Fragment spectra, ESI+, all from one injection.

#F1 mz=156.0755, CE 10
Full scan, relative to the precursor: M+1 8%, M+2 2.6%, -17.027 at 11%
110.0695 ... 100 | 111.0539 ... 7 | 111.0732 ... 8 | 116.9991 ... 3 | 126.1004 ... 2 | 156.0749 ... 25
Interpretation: [M+H]+ of C6H9N3O2: histidine, NC(Cc1c[nH]cn1)C(=O)O. Class: Carboxylic acids and derivatives. Estimated probability 0.91. RT 8.9 min.
Structure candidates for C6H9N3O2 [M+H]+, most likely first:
- histidine, NC(Cc1c[nH]cn1)C(=O)O (91%)
- something else (9%)
Annotated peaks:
- 110.0695 C5H8N3+ histidine immonium
- 111.0539 C5H7N2O+
- 156.0749 C6H10N3O2+ (precursor)

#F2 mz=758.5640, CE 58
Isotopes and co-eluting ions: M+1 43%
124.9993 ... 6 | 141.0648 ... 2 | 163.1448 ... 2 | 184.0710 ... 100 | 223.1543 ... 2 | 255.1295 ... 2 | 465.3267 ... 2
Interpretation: Lipid: PC 34:2 (C42H80NO8P, [M+H]+). RT 8.9 min.
Annotated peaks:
- 124.9993 C2H6O4P+
- 184.0710 C5H15NO4P+

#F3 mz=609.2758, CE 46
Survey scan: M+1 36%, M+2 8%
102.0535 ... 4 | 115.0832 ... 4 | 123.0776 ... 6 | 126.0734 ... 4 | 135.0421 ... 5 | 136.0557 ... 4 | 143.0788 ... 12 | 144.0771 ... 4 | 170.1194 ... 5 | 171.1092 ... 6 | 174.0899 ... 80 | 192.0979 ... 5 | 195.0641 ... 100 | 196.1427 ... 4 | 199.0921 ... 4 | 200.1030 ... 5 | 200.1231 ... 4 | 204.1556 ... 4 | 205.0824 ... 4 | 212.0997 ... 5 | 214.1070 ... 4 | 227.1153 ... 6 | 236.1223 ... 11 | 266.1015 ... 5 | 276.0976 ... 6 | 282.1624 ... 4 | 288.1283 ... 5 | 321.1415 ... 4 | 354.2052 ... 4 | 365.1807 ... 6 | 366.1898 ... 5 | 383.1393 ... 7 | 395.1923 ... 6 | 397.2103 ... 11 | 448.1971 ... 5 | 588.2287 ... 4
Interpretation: [M+H]+ of C33H40N2O9. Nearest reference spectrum Reserpine, COC(=O)C1C2CC3c4[nH]c5cc(OC)ccc5c4CCN3CC2CC(OC(=O)c2cc(OC)c(OC)c(OC)c2)C1OC; the fit is partial, so an isomer is as likely. Belongs to Alkaloids and derivatives > Yohimbine alkaloids. RT 9.0 min.
Annotated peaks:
- 174.0899 C11H12NO+
- 195.0641 C10H11O4+
- 395.1923 C23H27N2O4+

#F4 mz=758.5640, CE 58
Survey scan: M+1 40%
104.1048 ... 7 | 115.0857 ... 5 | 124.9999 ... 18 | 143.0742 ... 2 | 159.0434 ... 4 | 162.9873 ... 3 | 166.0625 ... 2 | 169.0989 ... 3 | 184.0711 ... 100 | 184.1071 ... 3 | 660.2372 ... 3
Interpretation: Level 3: PC 34:2 | C42H80NO8P | [M+H]+. RT 9.1 min.
Annotated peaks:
- 184.0711 C5H15NO4P+

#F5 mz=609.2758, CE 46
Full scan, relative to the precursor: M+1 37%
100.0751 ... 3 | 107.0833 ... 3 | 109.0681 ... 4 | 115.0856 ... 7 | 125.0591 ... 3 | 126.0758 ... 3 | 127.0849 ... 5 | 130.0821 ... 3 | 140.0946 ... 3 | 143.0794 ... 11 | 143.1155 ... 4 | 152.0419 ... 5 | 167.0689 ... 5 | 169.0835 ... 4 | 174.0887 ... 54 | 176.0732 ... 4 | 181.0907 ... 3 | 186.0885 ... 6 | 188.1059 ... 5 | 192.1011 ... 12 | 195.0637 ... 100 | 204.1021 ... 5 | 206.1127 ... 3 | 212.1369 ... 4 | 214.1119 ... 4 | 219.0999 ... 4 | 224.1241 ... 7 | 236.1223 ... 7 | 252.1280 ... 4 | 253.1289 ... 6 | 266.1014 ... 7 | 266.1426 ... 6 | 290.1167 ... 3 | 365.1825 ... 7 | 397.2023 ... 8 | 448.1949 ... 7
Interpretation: [M+H]+ of C33H40N2O9: Reserpine, COC(=O)C1C2CC3c4[nH]c5cc(OC)ccc5c4CCN3CC2CC(OC(=O)c2cc(OC)c(OC)c(OC)c2)C1OC, or an isomer much like it. Class: Corynanthean-type alkaloids. Estimated probability 0.94. RT 9.2 min.
Structure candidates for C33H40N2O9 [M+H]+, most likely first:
- Reserpine, COC(=O)C1C2CC3c4[nH]c5cc(OC)ccc5c4CCN3CC2CC(OC(=O)c2cc(OC)c(OC)c(OC)c2)C1OC (44%)
- Methoserpidine, COC(=O)C1C2CC3c4[nH]c5ccc(OC)cc5c4CCN3CC2CC(OC(=O)c2cc(OC)c(OC)c(OC)c2)C1OC (9%)
- something else (47%)
Annotated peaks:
- 115.0856 C5H11N2O+
- 127.0849 C6H11N2O+
- 143.0794 C6H11N2O2+
- 167.0689 C9H11O3+
- 169.0835 C9H13O3+
- 188.1059 C12H14NO+
- 192.1011 C11H14NO2+
- 195.0637 C10H11O4+
- 219.0999 C13H15O3+
- 365.1825 C22H25N2O3+

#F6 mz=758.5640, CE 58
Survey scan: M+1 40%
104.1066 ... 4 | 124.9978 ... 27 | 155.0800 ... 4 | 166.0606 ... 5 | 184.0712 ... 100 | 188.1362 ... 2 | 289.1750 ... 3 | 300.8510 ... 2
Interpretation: phosphatidylcholine; PC 34:2; C42H80NO8P; [M+H]+. RT 9.3 min.
Annotated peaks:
- 124.9978 C2H6O4P+
- 166.0606 C5H13NO3P+
- 184.0712 C5H15NO4P+

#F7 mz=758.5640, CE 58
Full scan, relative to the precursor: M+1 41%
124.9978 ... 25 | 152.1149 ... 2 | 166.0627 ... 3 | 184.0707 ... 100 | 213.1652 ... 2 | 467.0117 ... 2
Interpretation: [M+H]+ of PC 34:2, C42H80NO8P (rule-based lipid annotation). Only the total of carbons and double bonds is known. RT 9.5 min.
Annotated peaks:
- 124.9978 C2H6O4P+
- 184.0707 C5H15NO4P+

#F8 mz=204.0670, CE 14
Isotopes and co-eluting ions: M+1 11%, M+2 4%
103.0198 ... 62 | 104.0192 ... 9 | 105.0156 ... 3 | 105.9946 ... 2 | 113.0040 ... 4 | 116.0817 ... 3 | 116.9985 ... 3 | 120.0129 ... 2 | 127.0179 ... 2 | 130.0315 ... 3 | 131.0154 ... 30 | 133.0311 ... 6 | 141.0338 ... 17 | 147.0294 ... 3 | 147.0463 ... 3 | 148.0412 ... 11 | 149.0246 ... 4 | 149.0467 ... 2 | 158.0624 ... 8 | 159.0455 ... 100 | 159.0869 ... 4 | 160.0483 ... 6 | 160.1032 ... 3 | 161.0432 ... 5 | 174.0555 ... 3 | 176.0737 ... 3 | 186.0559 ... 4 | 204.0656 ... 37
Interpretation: Precursor ion composition C8H14NO3S+; no structure assigned. RT 9.5 min.
Annotated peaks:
- 103.0198 C4H7OS+
- 131.0154 C5H7O2S+
- 133.0311 C5H9O2S+
- 148.0412 C5H10NO2S+
- 149.0246 C5H9O3S+
- 158.0624 C7H12NOS+
- 159.0455 C7H11O2S+
- 186.0559 C8H12NO2S+
- 204.0656 C8H14NO3S+ (precursor)

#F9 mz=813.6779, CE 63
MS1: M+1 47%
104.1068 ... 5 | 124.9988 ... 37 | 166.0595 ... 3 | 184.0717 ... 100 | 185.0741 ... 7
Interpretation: [M+H]+ of SM 42:2;O2, C47H93N2O6P (rule-based lipid annotation). RT 9.6 min.
Annotated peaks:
- 104.1068 C5H14NO+
- 124.9988 C2H6O4P+
- 184.0717 C5H15NO4P+

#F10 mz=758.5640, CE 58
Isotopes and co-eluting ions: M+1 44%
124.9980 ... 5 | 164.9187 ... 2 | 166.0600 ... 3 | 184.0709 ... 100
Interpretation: phosphatidylcholine; PC 34:2; C42H80NO8P; [M+H]+. RT 9.7 min.
Annotated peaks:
- 124.9980 C2H6O4P+
- 184.0709 C5H15NO4P+

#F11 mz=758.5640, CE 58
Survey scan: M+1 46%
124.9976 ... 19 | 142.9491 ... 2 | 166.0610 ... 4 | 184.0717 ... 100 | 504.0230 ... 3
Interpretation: Fragments are those of a phosphatidylcholine. Mass fits PC 34:2, C42H80NO8P, as [M+H]+. RT 9.9 min.
Annotated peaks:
- 166.0610 C5H13NO3P+
- 184.0717 C5H15NO4P+

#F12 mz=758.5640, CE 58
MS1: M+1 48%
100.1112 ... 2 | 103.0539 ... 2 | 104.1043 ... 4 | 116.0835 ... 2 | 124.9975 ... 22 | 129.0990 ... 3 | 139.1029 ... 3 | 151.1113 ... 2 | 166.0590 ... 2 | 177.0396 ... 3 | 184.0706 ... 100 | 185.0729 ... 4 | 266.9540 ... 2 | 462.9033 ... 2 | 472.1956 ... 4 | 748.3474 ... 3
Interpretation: Level 3: PC 34:2 | C42H80NO8P | [M+H]+. RT 10.0 min.
Annotated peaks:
- 184.0706 C9H12O4+•

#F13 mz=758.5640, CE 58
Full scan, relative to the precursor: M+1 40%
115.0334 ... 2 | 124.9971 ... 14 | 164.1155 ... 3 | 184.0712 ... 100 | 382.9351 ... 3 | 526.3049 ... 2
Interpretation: Fragments are those of a phosphatidylcholine. Mass fits PC 34:2, C42H80NO8P, as [M+H]+. Sum composition; the individual chains are not resolved. RT 10.2 min.
Annotated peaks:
- 184.0712 C5H15NO4P+

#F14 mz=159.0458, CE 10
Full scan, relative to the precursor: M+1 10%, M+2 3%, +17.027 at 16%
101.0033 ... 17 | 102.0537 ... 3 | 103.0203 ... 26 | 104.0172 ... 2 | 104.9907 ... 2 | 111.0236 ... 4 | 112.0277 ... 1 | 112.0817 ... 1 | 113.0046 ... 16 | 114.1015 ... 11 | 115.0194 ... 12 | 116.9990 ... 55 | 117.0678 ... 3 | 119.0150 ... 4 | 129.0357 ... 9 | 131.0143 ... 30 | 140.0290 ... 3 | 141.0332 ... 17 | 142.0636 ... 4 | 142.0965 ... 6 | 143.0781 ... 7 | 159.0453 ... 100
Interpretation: The ion is C7H11O2S+. May be an in-source fragment. Estimated probability 0.90. RT 10.6 min.
Annotated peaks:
- 103.0203 C4H7OS+
- 113.0046 C5H5OS+
- 115.0194 C5H7OS+
- 116.9990 C4H5O2S+
- 119.0150 C4H7O2S+
- 129.0357 C6H9OS+
- 131.0143 C5H7O2S+
- 159.0453 C7H11O2S+ (precursor)

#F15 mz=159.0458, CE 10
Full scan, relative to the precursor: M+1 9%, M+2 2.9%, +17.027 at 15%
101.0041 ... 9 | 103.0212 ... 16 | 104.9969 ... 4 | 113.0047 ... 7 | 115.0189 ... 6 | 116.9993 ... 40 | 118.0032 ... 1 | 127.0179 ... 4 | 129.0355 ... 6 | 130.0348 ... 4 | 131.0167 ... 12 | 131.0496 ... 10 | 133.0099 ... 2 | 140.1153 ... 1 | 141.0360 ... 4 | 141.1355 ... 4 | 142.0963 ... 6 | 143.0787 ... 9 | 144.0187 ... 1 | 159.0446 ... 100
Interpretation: The ion is C7H11O2S+. May be an in-source fragment. Estimated probability 0.91. RT 11.0 min.
Annotated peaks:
- 101.0041 C4H5OS+
- 103.0212 C4H7OS+
- 113.0047 C5H5OS+
- 116.9993 C4H5O2S+
- 129.0355 C6H9OS+
- 141.0360 C7H9OS+
- 159.0446 C7H11O2S+ (precursor)

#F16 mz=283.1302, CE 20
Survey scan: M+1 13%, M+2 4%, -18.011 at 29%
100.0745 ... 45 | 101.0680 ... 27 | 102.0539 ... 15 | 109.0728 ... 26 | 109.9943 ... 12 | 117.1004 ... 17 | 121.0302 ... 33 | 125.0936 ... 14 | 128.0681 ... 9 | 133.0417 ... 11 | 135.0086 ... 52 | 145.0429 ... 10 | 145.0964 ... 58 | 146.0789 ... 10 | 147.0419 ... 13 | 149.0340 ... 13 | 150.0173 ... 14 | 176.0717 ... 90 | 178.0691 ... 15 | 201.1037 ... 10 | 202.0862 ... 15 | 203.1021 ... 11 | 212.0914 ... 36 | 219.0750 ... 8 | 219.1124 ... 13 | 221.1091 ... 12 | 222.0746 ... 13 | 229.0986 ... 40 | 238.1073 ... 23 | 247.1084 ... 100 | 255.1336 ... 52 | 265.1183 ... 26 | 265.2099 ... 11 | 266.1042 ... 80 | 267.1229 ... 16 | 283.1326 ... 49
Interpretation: The ion is C10H23N2O5S+. Estimated probability 0.92. RT 11.5 min.
Annotated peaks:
- 100.0745 C5H10NO+
- 102.0539 C4H8NO2+
- 117.1004 C5H13N2O+
- 121.0302 C4H9O2S+
- 133.0417 C4H9N2OS+
- 145.0964 C6H13N2O2+
- 146.0789 C6H12NO3+
- 147.0419 C9H7O2+
- 176.0717 C7H14NO2S+
- 178.0691 C6H12NO5+
- 201.1037 C9H17N2OS+
- 229.0986 C10H17N2O2S+
- 247.1084 C10H19N2O3S+
- 265.1183 C10H21N2O4S+
- 266.1042 C10H20NO5S+
- 283.1326 C10H23N2O5S+ (precursor)

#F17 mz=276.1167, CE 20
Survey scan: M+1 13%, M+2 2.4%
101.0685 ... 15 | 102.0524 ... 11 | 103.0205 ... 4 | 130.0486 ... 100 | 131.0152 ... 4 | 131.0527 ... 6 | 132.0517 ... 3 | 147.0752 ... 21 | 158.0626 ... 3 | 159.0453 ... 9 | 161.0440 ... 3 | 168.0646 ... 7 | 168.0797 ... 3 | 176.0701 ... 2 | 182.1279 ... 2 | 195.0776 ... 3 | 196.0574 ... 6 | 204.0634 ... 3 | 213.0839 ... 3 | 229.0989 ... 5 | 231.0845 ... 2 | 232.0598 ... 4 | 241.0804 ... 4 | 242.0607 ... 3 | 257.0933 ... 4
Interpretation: The ion is C10H18N3O6+. Class: Carboxylic acids and derivatives. Estimated probability 0.94. RT 14.4 min.
Annotated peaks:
- 130.0486 C5H8NO3+
- 147.0752 C5H11N2O3+
- 168.0646 C8H10NO3+
- 241.0804 C10H13N2O5+

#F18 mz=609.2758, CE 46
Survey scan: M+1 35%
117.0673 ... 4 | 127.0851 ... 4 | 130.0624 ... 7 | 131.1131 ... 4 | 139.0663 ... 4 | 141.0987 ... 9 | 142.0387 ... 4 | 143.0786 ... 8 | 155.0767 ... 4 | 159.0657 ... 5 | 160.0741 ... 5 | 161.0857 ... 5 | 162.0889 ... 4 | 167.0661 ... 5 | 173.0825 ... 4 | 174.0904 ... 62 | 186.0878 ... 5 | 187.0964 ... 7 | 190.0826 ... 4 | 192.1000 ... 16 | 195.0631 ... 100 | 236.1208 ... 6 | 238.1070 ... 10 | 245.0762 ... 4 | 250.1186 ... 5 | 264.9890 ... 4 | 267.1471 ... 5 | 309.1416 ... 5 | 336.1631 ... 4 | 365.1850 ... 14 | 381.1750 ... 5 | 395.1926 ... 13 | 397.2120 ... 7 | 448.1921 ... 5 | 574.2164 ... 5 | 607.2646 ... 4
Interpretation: Level 3: C33H40N2O9 | [M+H]+ | Reserpine or isomer | COC(=O)C1C2CC3c4[nH]c5cc(OC)ccc5c4CCN3CC2CC(OC(=O)c2cc(OC)c(OC)c(OC)c2)C1OC. Class: Alkaloids and derivatives > Yohimbine alkaloids. RT 16.4 min.
Annotated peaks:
- 160.0741 C10H10NO+
- 174.0904 C11H12NO+
- 192.1000 C11H14NO2+
- 195.0631 C10H11O4+
- 336.1631 C14H26NO8+
- 397.2120 C28H29O2+
- 448.1921 C23H30NO8+

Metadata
Sample origin: Homo sapiens
Instrument: Agilent 6550 QTOF
Sample metadata: material: follicular fluid; method: HILIC positive mode; fertility status: Control; sample source: Follicular fluid
Data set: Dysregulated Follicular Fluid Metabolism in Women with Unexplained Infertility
